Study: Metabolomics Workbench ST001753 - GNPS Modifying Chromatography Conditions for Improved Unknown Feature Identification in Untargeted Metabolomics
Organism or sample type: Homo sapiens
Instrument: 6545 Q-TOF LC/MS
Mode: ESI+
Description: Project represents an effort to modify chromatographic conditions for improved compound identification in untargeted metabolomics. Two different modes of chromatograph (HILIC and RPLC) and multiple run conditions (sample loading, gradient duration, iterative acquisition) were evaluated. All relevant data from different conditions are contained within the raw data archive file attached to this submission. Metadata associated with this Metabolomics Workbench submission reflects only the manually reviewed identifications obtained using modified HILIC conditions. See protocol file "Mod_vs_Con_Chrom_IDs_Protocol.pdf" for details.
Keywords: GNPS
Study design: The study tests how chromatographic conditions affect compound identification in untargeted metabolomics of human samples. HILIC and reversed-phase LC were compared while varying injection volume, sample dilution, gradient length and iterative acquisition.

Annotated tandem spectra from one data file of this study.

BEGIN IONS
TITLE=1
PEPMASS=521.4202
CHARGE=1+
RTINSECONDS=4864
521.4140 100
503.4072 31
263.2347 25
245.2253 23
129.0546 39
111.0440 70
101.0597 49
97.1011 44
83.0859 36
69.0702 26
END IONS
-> Formula only (level 4): ion C32H57O5+; adduct uncertain.
Fragment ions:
m/z 521.4140 C32H57O5+ precursor
m/z 503.4072 C32H55O4+ (loss of H2O)
m/z 263.2347 C18H31O+
m/z 245.2253 C18H29+
m/z 129.0546 C6H9O3+
m/z 111.0440 C6H7O2+
m/z 101.0597 C5H9O2+
m/z 97.1011 C7H13+
m/z 83.0859 C6H11+
m/z 69.0702 C5H9+

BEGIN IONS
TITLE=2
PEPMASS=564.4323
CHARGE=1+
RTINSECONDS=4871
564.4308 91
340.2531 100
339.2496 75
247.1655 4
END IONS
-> Unknown.

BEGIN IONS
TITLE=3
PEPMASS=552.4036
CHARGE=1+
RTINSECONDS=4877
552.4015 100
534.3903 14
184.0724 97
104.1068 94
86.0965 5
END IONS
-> LPC 20:0, C28H58NO7P, [M+H]+; lysophosphatidylcholine by its class-specific fragments. The spectrum gives chain length, not branching or attachment site.
Fragment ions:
m/z 552.4015 C28H59NO7P+ precursor
m/z 534.3903 C28H57NO6P+ (loss of H2O)
m/z 184.0724 C5H15NO4P+
m/z 104.1068 C5H14NO+
m/z 86.0965 C5H12N+

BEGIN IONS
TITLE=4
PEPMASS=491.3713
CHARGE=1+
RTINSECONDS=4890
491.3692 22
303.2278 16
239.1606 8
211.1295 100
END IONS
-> Unassigned.

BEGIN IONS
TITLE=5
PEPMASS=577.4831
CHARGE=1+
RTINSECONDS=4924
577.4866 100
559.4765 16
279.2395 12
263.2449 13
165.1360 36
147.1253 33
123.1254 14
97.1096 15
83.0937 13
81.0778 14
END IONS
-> No annotation.

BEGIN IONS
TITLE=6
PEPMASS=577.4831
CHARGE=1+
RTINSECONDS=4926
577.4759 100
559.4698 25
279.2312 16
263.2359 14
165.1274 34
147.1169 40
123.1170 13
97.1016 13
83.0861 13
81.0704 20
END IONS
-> Tentative composition C36H65O5+.
Fragment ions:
m/z 577.4759 C36H65O5+ precursor
m/z 559.4698 C36H63O4+ (loss of H2O)
m/z 279.2312 C18H31O2+
m/z 263.2359 C18H31O+
m/z 165.1274 C11H17O+
m/z 147.1169 C11H15+
m/z 123.1170 C9H15+
m/z 97.1016 C7H13+
m/z 83.0861 C6H11+
m/z 81.0704 C6H9+

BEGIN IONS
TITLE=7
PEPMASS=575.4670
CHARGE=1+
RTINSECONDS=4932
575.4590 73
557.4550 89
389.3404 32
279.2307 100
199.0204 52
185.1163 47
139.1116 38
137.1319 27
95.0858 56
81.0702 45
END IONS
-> Unassigned.

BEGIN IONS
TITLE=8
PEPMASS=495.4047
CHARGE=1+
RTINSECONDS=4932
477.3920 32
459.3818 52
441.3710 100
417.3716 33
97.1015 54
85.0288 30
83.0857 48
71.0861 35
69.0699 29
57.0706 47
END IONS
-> Precursor ion composition C30H55O5+; no structure assigned.
Fragment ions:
m/z 477.3920 C30H53O4+ (loss of H2O)
m/z 459.3818 C30H51O3+ (loss of 2 H2O)
m/z 441.3710 C30H49O2+ (loss of 3 H2O)
m/z 417.3716 C28H49O2+ (loss of C2H6O3)
m/z 97.1015 C7H13+
m/z 85.0288 C4H5O2+
m/z 83.0857 C6H11+
m/z 71.0861 C5H11+
m/z 69.0699 C5H9+
m/z 57.0706 C4H9+

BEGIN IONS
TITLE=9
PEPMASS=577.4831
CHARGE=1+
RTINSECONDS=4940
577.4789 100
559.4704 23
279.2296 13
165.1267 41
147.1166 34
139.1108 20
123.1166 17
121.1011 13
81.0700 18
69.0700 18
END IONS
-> Tentative composition C36H65O5+.
Fragment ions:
m/z 577.4789 C36H65O5+ precursor
m/z 559.4704 C36H63O4+ (loss of H2O)
m/z 279.2296 C18H31O2+
m/z 165.1267 C11H17O+
m/z 147.1166 C11H15+
m/z 139.1108 C9H15O+
m/z 123.1166 C9H15+
m/z 121.1011 C9H13+
m/z 81.0700 C6H9+
m/z 69.0700 C5H9+

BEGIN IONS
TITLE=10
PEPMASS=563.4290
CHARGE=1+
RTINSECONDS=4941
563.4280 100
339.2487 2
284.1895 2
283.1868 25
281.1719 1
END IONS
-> No annotation.

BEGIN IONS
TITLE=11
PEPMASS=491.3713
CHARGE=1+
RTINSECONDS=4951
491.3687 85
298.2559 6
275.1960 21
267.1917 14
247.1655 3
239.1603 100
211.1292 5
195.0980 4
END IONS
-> Not annotated.

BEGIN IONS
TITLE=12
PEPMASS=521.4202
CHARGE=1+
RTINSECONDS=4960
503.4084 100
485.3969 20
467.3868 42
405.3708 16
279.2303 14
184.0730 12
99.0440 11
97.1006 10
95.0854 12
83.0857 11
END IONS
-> Tentative composition C32H57O5+.
Fragment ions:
m/z 503.4084 C32H55O4+ (loss of H2O)
m/z 485.3969 C32H53O3+ (loss of 2 H2O)
m/z 467.3868 C32H51O2+ (loss of 3 H2O)
m/z 405.3708 C27H49O2+ (loss of C5H8O3)
m/z 279.2303 C18H31O2+
m/z 99.0440 C5H7O2+
m/z 97.1006 C7H13+
m/z 95.0854 C7H11+
m/z 83.0857 C6H11+

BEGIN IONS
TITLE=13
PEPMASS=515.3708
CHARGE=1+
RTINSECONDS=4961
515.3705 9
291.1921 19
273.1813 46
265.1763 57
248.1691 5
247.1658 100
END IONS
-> Unknown.

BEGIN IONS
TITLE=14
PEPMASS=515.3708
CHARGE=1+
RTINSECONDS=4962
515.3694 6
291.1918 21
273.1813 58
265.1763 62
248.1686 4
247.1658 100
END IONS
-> No annotation.

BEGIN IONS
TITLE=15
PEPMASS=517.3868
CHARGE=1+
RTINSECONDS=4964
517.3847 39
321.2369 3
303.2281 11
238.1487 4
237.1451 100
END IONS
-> Unassigned.

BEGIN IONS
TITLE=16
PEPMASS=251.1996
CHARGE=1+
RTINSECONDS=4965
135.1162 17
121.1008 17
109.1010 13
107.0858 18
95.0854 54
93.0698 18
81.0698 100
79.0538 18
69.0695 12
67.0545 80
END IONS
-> The ion is C16H27O2+. Likely class: Fatty Acyls.
Fragment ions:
m/z 135.1162 C10H15+ (loss of C6H12O2)
m/z 121.1008 C9H13+ (loss of C7H14O2)
m/z 109.1010 C8H13+ (loss of C8H14O2)
m/z 107.0858 C8H11+ (loss of C8H16O2)
m/z 95.0854 C7H11+ (loss of C9H16O2)
m/z 93.0698 C7H9+ (loss of C9H18O2)
m/z 81.0698 C6H9+ (loss of C10H18O2)
m/z 79.0538 C6H7+ (loss of C10H20O2)
m/z 69.0695 C5H9+ (loss of C11H18O2)
m/z 67.0545 C5H7+ (loss of C11H20O2)

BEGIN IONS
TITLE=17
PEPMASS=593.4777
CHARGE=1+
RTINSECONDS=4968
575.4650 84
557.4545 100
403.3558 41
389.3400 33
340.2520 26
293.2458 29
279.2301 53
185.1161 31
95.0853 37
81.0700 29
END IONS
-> The ion is C36H65O6+.
Fragment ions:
m/z 575.4650 C36H63O5+ (loss of H2O)
m/z 557.4545 C36H61O4+ (loss of 2 H2O)
m/z 403.3558 C27H47O2+ (loss of C9H18O4)
m/z 389.3400 C26H45O2+
m/z 293.2458 C19H33O2+
m/z 279.2301 C18H31O2+
m/z 185.1161 C10H17O3+
m/z 95.0853 C7H11+
m/z 81.0700 C6H9+

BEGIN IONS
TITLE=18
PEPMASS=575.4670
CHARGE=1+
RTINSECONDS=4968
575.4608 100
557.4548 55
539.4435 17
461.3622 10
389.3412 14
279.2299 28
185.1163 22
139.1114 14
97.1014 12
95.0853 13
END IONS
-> The ion is C36H63O5+. This ion alone may not settle the call.
Fragment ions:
m/z 575.4608 C36H63O5+ precursor
m/z 557.4548 C36H61O4+ (loss of H2O)
m/z 539.4435 C36H59O3+ (loss of 2 H2O)
m/z 461.3622 C29H49O4+ (loss of C7H14O)
m/z 389.3412 C26H45O2+ (loss of C10H18O3)
m/z 279.2299 C18H31O2+
m/z 185.1163 C10H17O3+
m/z 139.1114 C9H15O+
m/z 97.1014 C7H13+
m/z 95.0853 C7H11+

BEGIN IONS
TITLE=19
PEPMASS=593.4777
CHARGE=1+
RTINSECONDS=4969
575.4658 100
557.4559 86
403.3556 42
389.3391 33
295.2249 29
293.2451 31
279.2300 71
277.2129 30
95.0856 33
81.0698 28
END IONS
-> The ion is C36H65O6+.
Fragment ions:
m/z 575.4658 C36H63O5+ (loss of H2O)
m/z 557.4559 C36H61O4+ (loss of 2 H2O)
m/z 403.3556 C27H47O2+ (loss of C9H18O4)
m/z 389.3391 C26H45O2+
m/z 295.2249 C18H31O3+
m/z 293.2451 C19H33O2+
m/z 279.2300 C18H31O2+
m/z 95.0856 C7H11+
m/z 81.0698 C6H9+

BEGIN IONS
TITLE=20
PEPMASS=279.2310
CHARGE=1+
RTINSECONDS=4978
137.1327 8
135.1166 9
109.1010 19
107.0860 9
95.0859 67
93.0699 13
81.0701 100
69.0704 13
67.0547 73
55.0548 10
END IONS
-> The ion is C18H31O2+. Likely class: Fatty Acyls.
Fragment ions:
m/z 137.1327 C10H17+ (loss of C8H14O2)
m/z 135.1166 C10H15+ (loss of C8H16O2)
m/z 109.1010 C8H13+ (loss of C10H18O2)
m/z 107.0860 C8H11+ (loss of C10H20O2)
m/z 95.0859 C7H11+ (loss of C11H20O2)
m/z 93.0699 C7H9+ (loss of C11H22O2)
m/z 81.0701 C6H9+ (loss of C12H22O2)
m/z 69.0704 C5H9+
m/z 67.0547 C5H7+
m/z 55.0548 C4H7+
